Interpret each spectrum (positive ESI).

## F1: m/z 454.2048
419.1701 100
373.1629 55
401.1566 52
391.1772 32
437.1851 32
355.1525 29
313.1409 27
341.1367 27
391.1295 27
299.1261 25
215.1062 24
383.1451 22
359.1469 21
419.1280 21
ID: Likely formula C22H28O9 ([M+NH4]+, ion C22H32NO9+). Retention time: 5.6 min.
Assigned peaks: 419.1701 C22H27O8+; 401.1566 C22H25O7+; 373.1629 C21H25O6+; 359.1469 C20H23O6+; 355.1525 C21H23O5+; 341.1367 C20H21O5+; 313.1409 C19H21O4+; 215.1062 C14H15O2+

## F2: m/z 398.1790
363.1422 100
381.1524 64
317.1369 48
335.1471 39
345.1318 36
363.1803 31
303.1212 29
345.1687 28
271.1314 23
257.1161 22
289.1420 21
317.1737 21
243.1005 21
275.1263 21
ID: Likely formula C19H24O8 ([M+NH4]+, ion C19H28NO8+). Retention time: 5.6 min.
Assigned peaks: 381.1524 C19H25O8+; 363.1422 C19H23O7+; 345.1318 C19H21O6+; 335.1471 C18H23O6+; 317.1369 C18H21O5+; 303.1212 C17H19O5+; 289.1420 C17H21O4+; 275.1263 C16H19O4+; 271.1314 C17H19O3+; 257.1161 C16H17O3+

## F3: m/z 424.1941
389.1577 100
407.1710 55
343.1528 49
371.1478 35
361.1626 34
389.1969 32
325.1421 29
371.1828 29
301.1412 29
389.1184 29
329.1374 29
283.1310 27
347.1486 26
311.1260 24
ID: Likely formula C21H26O8 ([M+NH4]+, ion C21H30NO8+). Retention time: 5.6 min.
Assigned peaks: 389.1577 C21H25O7+; 371.1478 C21H23O6+; 361.1626 C20H25O6+; 347.1486 C19H23O6+; 343.1528 C20H23O5+; 329.1374 C19H21O5+; 325.1421 C20H21O4+; 311.1260 C19H19O4+; 301.1412 C18H21O4+; 283.1310 C18H19O3+

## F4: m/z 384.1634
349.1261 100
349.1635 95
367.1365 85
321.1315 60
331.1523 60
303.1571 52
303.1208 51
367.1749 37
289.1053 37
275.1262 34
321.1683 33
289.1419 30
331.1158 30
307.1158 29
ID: Likely formula C18H22O8 ([M+NH4]+, ion C18H26NO8+). Retention time: 5.6 min.
Assigned peaks: 367.1365 C18H23O8+; 349.1261 C18H21O7+; 331.1158 C18H19O6+; 321.1315 C17H21O6+; 307.1158 C16H19O6+; 303.1208 C17H19O5+; 289.1419 C17H21O4+; 289.1053 C16H17O5+; 275.1262 C16H19O4+

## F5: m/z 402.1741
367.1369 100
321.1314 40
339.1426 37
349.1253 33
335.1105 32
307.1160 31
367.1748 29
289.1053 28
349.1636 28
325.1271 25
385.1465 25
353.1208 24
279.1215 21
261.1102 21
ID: Likely formula C18H24O9 ([M+NH4]+, ion C18H28NO9+). Retention time: 5.6 min.
Assigned peaks: 385.1465 C18H25O9+; 367.1369 C18H23O8+; 353.1208 C17H21O8+; 349.1253 C18H21O7+; 339.1426 C17H23O7+; 335.1105 C17H19O7+; 325.1271 C16H21O7+; 321.1314 C17H21O6+; 307.1160 C16H19O6+; 289.1053 C16H17O5+; 279.1215 C15H19O5+; 261.1102 C15H17O4+

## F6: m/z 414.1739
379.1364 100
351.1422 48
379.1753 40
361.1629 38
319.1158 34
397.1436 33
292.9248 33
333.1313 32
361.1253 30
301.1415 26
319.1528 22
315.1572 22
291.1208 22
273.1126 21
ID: Likely formula C19H24O9 ([M+NH4]+, ion C19H28NO9+). Retention time: 5.6 min.
Assigned peaks: 379.1364 C19H23O8+; 361.1253 C19H21O7+; 351.1422 C18H23O7+; 333.1313 C18H21O6+; 319.1528 C18H23O5+; 319.1158 C17H19O6+; 301.1415 C18H21O4+; 291.1208 C16H19O5+

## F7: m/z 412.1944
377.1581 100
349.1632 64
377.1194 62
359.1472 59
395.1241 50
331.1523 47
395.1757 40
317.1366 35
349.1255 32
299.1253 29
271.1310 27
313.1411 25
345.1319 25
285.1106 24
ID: Likely formula C20H26O8 ([M+NH4]+, ion C20H30NO8+). Retention time: 5.6 min.
Assigned peaks: 377.1581 C20H25O7+; 359.1472 C20H23O6+; 349.1632 C19H25O6+; 349.1255 C18H21O7+; 345.1319 C19H21O6+; 331.1523 C19H23O5+; 317.1366 C18H21O5+; 313.1411 C19H21O4+; 299.1253 C18H19O4+; 285.1106 C17H17O4+; 271.1310 C17H19O3+

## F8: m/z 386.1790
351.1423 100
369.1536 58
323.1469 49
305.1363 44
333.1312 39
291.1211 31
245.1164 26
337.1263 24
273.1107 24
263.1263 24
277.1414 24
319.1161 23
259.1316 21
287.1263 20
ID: Likely formula C18H24O8 ([M+NH4]+, ion C18H28NO8+). Retention time: 5.7 min.
Assigned peaks: 369.1536 C18H25O8+; 351.1423 C18H23O7+; 337.1263 C17H21O7+; 333.1312 C18H21O6+; 323.1469 C17H23O6+; 319.1161 C17H19O6+; 305.1363 C17H21O5+; 291.1211 C16H19O5+; 287.1263 C17H19O4+; 277.1414 C16H21O4+; 273.1107 C16H17O4+; 263.1263 C15H19O4+; 259.1316 C16H19O3+; 245.1164 C15H17O3+

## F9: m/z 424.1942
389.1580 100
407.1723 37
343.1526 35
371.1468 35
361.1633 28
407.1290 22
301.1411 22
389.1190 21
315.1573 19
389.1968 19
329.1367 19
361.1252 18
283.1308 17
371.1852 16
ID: Likely formula C21H26O8 ([M+NH4]+, ion C21H30NO8+). Retention time: 5.7 min.
Assigned peaks: 389.1580 C21H25O7+; 371.1468 C21H23O6+; 361.1633 C20H25O6+; 361.1252 C19H21O7+; 343.1526 C20H23O5+; 329.1367 C19H21O5+; 315.1573 C19H23O4+; 301.1411 C18H21O4+; 283.1308 C18H19O3+

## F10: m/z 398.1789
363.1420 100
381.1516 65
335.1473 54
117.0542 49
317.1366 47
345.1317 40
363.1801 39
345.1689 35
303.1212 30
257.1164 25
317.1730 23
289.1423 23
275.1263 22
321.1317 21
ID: Likely formula C19H24O8 ([M+NH4]+, ion C19H28NO8+). Retention time: 5.7 min.
Assigned peaks: 381.1516 C19H25O8+; 363.1420 C19H23O7+; 345.1317 C19H21O6+; 335.1473 C18H23O6+; 321.1317 C17H21O6+; 317.1366 C18H21O5+; 303.1212 C17H19O5+; 289.1423 C17H21O4+; 275.1263 C16H19O4+; 257.1164 C16H17O3+; 117.0542 C5H9O3+

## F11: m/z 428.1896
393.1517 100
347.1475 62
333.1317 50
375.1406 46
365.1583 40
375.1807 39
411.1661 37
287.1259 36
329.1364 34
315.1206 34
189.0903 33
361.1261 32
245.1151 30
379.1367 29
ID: Likely formula C20H26O9 ([M+NH4]+, ion C20H30NO9+). Retention time: 5.8 min.
Assigned peaks: 393.1517 C20H25O8+; 379.1367 C19H23O8+; 375.1406 C20H23O7+; 365.1583 C19H25O7+; 361.1261 C19H21O7+; 347.1475 C19H23O6+; 333.1317 C18H21O6+; 329.1364 C19H21O5+; 315.1206 C18H19O5+; 287.1259 C17H19O4+; 189.0903 C12H13O2+

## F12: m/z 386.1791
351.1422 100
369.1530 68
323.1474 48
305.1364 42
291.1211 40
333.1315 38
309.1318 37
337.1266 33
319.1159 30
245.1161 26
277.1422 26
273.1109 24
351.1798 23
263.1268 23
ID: Likely formula C18H24O8 ([M+NH4]+, ion C18H28NO8+). Retention time: 5.8 min.
Assigned peaks: 369.1530 C18H25O8+; 351.1422 C18H23O7+; 337.1266 C17H21O7+; 333.1315 C18H21O6+; 323.1474 C17H23O6+; 319.1159 C17H19O6+; 309.1318 C16H21O6+; 305.1364 C17H21O5+; 291.1211 C16H19O5+; 277.1422 C16H21O4+; 273.1109 C16H17O4+; 263.1268 C15H19O4+; 245.1161 C15H17O3+

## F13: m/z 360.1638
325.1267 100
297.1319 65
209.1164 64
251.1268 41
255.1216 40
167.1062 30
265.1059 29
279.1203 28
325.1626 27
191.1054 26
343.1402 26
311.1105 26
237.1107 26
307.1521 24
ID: Likely formula C16H22O8 ([M+NH4]+, ion C16H26NO8+). Retention time: 5.8 min.
Assigned peaks: 325.1267 C16H21O7+; 311.1105 C15H19O7+; 297.1319 C15H21O6+; 279.1203 C15H19O5+; 265.1059 C14H17O5+; 255.1216 C13H19O5+; 251.1268 C14H19O4+; 237.1107 C13H17O4+; 209.1164 C12H17O3+; 191.1054 C12H15O2+; 167.1062 C10H15O2+

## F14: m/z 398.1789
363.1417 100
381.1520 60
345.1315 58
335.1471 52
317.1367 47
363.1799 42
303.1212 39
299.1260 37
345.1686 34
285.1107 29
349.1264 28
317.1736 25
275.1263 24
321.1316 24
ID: Likely formula C19H24O8 ([M+NH4]+, ion C19H28NO8+). Retention time: 5.8 min.
Assigned peaks: 381.1520 C19H25O8+; 363.1417 C19H23O7+; 349.1264 C18H21O7+; 345.1315 C19H21O6+; 335.1471 C18H23O6+; 321.1316 C17H21O6+; 317.1367 C18H21O5+; 303.1212 C17H19O5+; 299.1260 C18H19O4+; 285.1107 C17H17O4+; 275.1263 C16H19O4+

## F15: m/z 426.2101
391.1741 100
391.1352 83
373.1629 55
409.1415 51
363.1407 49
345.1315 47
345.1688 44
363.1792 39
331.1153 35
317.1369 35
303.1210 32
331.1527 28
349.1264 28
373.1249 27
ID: Likely formula C21H28O8 ([M+NH4]+, ion C21H32NO8+). Retention time: 5.8 min.
Assigned peaks: 391.1741 C21H27O7+; 373.1629 C21H25O6+; 363.1792 C20H27O6+; 363.1407 C19H23O7+; 349.1264 C18H21O7+; 345.1688 C20H25O5+; 345.1315 C19H21O6+; 331.1527 C19H23O5+; 331.1153 C18H19O6+; 317.1369 C18H21O5+

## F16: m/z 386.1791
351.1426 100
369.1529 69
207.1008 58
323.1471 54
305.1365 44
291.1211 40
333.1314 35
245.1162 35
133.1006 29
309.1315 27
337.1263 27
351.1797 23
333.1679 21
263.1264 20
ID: Likely formula C18H24O8 ([M+NH4]+, ion C18H28NO8+). Retention time: 5.9 min.
Assigned peaks: 369.1529 C18H25O8+; 351.1426 C18H23O7+; 337.1263 C17H21O7+; 333.1314 C18H21O6+; 323.1471 C17H23O6+; 309.1315 C16H21O6+; 305.1365 C17H21O5+; 291.1211 C16H19O5+; 263.1264 C15H19O4+; 245.1162 C15H17O3+; 207.1008 C12H15O3+; 133.1006 C10H13+

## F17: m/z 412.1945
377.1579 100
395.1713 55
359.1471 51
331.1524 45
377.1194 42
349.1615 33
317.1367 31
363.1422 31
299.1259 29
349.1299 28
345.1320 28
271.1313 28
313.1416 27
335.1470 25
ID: Likely formula C20H26O8 ([M+NH4]+, ion C20H30NO8+). Retention time: 5.9 min.
Assigned peaks: 377.1579 C20H25O7+; 363.1422 C19H23O7+; 359.1471 C20H23O6+; 345.1320 C19H21O6+; 335.1470 C18H23O6+; 331.1524 C19H23O5+; 317.1367 C18H21O5+; 313.1416 C19H21O4+; 299.1259 C18H19O4+; 271.1313 C17H19O3+

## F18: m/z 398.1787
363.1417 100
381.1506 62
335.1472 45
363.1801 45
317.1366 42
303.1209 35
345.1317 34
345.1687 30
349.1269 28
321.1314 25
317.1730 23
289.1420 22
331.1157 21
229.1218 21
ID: Likely formula C19H24O8 ([M+NH4]+, ion C19H28NO8+). Retention time: 5.9 min.
Assigned peaks: 363.1417 C19H23O7+; 349.1269 C18H21O7+; 345.1317 C19H21O6+; 335.1472 C18H23O6+; 331.1157 C18H19O6+; 321.1314 C17H21O6+; 317.1366 C18H21O5+; 303.1209 C17H19O5+; 289.1420 C17H21O4+; 229.1218 C15H17O2+

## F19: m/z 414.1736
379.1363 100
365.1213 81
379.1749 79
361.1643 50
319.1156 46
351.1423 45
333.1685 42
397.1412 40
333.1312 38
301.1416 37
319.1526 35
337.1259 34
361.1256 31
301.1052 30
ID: Likely formula C19H24O9 ([M+NH4]+, ion C19H28NO9+). Retention time: 6.0 min.
Assigned peaks: 379.1363 C19H23O8+; 365.1213 C18H21O8+; 361.1256 C19H21O7+; 351.1423 C18H23O7+; 337.1259 C17H21O7+; 333.1312 C18H21O6+; 319.1526 C18H23O5+; 319.1156 C17H19O6+; 301.1416 C18H21O4+; 301.1052 C17H17O5+

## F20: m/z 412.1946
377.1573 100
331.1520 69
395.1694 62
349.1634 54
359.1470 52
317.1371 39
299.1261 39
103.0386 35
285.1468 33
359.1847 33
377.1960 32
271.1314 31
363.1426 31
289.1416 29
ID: Likely formula C20H26O8 ([M+NH4]+, ion C20H30NO8+). Retention time: 6.0 min.
Assigned peaks: 395.1694 C20H27O8+; 377.1573 C20H25O7+; 363.1426 C19H23O7+; 359.1470 C20H23O6+; 349.1634 C19H25O6+; 331.1520 C19H23O5+; 317.1371 C18H21O5+; 299.1261 C18H19O4+; 289.1416 C17H21O4+; 285.1468 C18H21O3+; 271.1314 C17H19O3+; 103.0386 C4H7O3+

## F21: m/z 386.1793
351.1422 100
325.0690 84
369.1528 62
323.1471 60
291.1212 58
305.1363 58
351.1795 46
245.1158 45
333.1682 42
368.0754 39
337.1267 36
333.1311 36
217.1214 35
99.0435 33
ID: Likely formula C18H24O8 ([M+NH4]+, ion C18H28NO8+). Retention time: 6.0 min.
Assigned peaks: 369.1528 C18H25O8+; 351.1422 C18H23O7+; 337.1267 C17H21O7+; 333.1311 C18H21O6+; 323.1471 C17H23O6+; 305.1363 C17H21O5+; 291.1212 C16H19O5+; 245.1158 C15H17O3+; 217.1214 C14H17O2+; 99.0435 C5H7O2+

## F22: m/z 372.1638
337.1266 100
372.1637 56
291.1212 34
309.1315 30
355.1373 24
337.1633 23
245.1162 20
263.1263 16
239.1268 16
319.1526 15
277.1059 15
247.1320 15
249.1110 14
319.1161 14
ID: Likely formula C17H22O8 ([M+NH4]+, ion C17H26NO8+). Retention time: 6.0 min.
Assigned peaks: 372.1637 C17H26NO8+ (precursor); 355.1373 C17H23O8+; 337.1266 C17H21O7+; 319.1161 C17H19O6+; 309.1315 C16H21O6+; 291.1212 C16H19O5+; 277.1059 C15H17O5+; 263.1263 C15H19O4+; 249.1110 C14H17O4+; 247.1320 C15H19O3+; 245.1162 C15H17O3+; 239.1268 C13H19O4+

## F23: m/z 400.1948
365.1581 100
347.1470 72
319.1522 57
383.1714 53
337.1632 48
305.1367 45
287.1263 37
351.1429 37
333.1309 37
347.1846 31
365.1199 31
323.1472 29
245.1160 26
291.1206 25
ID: Likely formula C19H26O8 ([M+NH4]+, ion C19H30NO8+). Retention time: 6.0 min.
Assigned peaks: 365.1581 C19H25O7+; 351.1429 C18H23O7+; 347.1470 C19H23O6+; 337.1632 C18H25O6+; 333.1309 C18H21O6+; 323.1472 C17H23O6+; 319.1522 C18H23O5+; 305.1367 C17H21O5+; 291.1206 C16H19O5+; 287.1263 C17H19O4+

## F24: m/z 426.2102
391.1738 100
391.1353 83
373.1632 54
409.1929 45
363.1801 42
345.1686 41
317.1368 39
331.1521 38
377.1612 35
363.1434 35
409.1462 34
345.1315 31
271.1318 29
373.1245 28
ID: Likely formula C21H28O8 ([M+NH4]+, ion C21H32NO8+). Retention time: 6.0 min.
Assigned peaks: 391.1738 C21H27O7+; 373.1632 C21H25O6+; 363.1801 C20H27O6+; 363.1434 C19H23O7+; 345.1686 C20H25O5+; 345.1315 C19H21O6+; 331.1521 C19H23O5+; 317.1368 C18H21O5+

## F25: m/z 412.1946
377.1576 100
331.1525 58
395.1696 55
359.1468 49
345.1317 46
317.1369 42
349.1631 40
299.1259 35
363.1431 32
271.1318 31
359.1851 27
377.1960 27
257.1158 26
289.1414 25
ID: Likely formula C20H26O8 ([M+NH4]+, ion C20H30NO8+). Retention time: 6.1 min.
Assigned peaks: 395.1696 C20H27O8+; 377.1576 C20H25O7+; 363.1431 C19H23O7+; 359.1468 C20H23O6+; 349.1631 C19H25O6+; 345.1317 C19H21O6+; 331.1525 C19H23O5+; 317.1369 C18H21O5+; 299.1259 C18H19O4+; 289.1414 C17H21O4+; 271.1318 C17H19O3+

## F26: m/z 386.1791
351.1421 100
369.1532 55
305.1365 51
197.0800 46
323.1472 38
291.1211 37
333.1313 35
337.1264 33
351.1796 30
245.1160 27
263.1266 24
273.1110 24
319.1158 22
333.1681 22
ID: Likely formula C18H24O8 ([M+NH4]+, ion C18H28NO8+). Retention time: 6.1 min.
Assigned peaks: 369.1532 C18H25O8+; 351.1421 C18H23O7+; 337.1264 C17H21O7+; 333.1313 C18H21O6+; 323.1472 C17H23O6+; 319.1158 C17H19O6+; 305.1365 C17H21O5+; 291.1211 C16H19O5+; 273.1110 C16H17O4+; 263.1266 C15H19O4+; 245.1160 C15H17O3+; 197.0800 C10H13O4+

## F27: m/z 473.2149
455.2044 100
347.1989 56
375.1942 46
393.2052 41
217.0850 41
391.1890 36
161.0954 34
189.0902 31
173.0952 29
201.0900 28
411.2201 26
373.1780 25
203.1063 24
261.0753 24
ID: Tentative composition C26H33O8+. Retention time: 6.1 min.
Assigned peaks: 455.2044 C26H31O7+; 393.2052 C25H29O4+; 391.1890 C25H27O4+; 375.1942 C25H27O3+; 373.1780 C25H25O3+; 347.1989 C24H27O2+; 261.0753 C14H13O5+; 217.0850 C13H13O3+; 203.1063 C13H15O2+; 201.0900 C13H13O2+; 189.0902 C12H13O2+; 173.0952 C12H13O+; 161.0954 C11H13O+

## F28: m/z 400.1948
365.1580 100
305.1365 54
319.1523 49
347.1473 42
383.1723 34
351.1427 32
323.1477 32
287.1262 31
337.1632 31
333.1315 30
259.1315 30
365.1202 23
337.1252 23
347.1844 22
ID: Likely formula C19H26O8 ([M+NH4]+, ion C19H30NO8+). Retention time: 6.1 min.
Assigned peaks: 365.1580 C19H25O7+; 351.1427 C18H23O7+; 347.1473 C19H23O6+; 337.1632 C18H25O6+; 337.1252 C17H21O7+; 333.1315 C18H21O6+; 323.1477 C17H23O6+; 319.1523 C18H23O5+; 305.1365 C17H21O5+; 287.1262 C17H19O4+; 259.1315 C16H19O3+

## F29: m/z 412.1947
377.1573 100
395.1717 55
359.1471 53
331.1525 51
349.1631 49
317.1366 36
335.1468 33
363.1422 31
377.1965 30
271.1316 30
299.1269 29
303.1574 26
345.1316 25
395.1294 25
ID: Likely formula C20H26O8 ([M+NH4]+, ion C20H30NO8+). Retention time: 6.2 min.
Assigned peaks: 377.1573 C20H25O7+; 363.1422 C19H23O7+; 359.1471 C20H23O6+; 349.1631 C19H25O6+; 345.1316 C19H21O6+; 335.1468 C18H23O6+; 331.1525 C19H23O5+; 317.1366 C18H21O5+; 303.1574 C18H23O4+; 299.1269 C18H19O4+; 271.1316 C17H19O3+

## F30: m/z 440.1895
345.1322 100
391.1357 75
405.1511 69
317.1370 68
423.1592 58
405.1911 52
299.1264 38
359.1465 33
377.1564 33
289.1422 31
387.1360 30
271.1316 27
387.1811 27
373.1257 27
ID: Likely formula C21H26O9 ([M+NH4]+, ion C21H30NO9+). Retention time: 6.2 min.
Assigned peaks: 405.1511 C21H25O8+; 391.1357 C20H23O8+; 377.1564 C20H25O7+; 373.1257 C20H21O7+; 359.1465 C20H23O6+; 345.1322 C19H21O6+; 317.1370 C18H21O5+; 299.1264 C18H19O4+; 289.1422 C17H21O4+; 271.1316 C17H19O3+

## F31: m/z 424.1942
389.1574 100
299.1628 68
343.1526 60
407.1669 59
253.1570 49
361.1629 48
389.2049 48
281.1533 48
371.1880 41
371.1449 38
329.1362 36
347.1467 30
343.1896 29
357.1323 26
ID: Ion formula C21H30NO8+; adduct and structure open. This ion alone may not settle the call. Retention time: 6.2 min.
Assigned peaks: 407.1669 C21H27O8+; 389.1574 C21H25O7+; 361.1629 C20H25O6+; 357.1323 C20H21O6+; 347.1467 C19H23O6+; 343.1526 C20H23O5+; 329.1362 C19H21O5+; 299.1628 C19H23O3+; 281.1533 C19H21O2+; 253.1570 C18H21O+

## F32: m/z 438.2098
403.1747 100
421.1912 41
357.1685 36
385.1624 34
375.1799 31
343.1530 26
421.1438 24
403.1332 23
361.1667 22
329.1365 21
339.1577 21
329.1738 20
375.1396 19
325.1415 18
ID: Likely formula C22H28O8 ([M+NH4]+, ion C22H32NO8+). Retention time: 6.2 min.
Assigned peaks: 403.1747 C22H27O7+; 385.1624 C22H25O6+; 375.1799 C21H27O6+; 357.1685 C21H25O5+; 343.1530 C20H23O5+; 339.1577 C21H23O4+; 329.1738 C20H25O4+; 329.1365 C19H21O5+; 325.1415 C20H21O4+

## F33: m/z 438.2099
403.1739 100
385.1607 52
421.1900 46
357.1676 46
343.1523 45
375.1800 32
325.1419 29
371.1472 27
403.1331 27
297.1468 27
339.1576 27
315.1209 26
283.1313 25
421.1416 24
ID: Likely formula C22H28O8 ([M+NH4]+, ion C22H32NO8+). Retention time: 6.3 min.
Assigned peaks: 403.1739 C22H27O7+; 375.1800 C21H27O6+; 371.1472 C21H23O6+; 357.1676 C21H25O5+; 343.1523 C20H23O5+; 339.1576 C21H23O4+; 325.1419 C20H21O4+; 297.1468 C19H21O3+

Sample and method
Source given for the study: environmental samples
Mass spectrometer: Q Exactive
Setting: Amazon rain-forest soil
Method: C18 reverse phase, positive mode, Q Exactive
Material: soil dissolved organic matter
Extract: solid phase extraction (PPL), methanol
Study: Soil DOM
Repository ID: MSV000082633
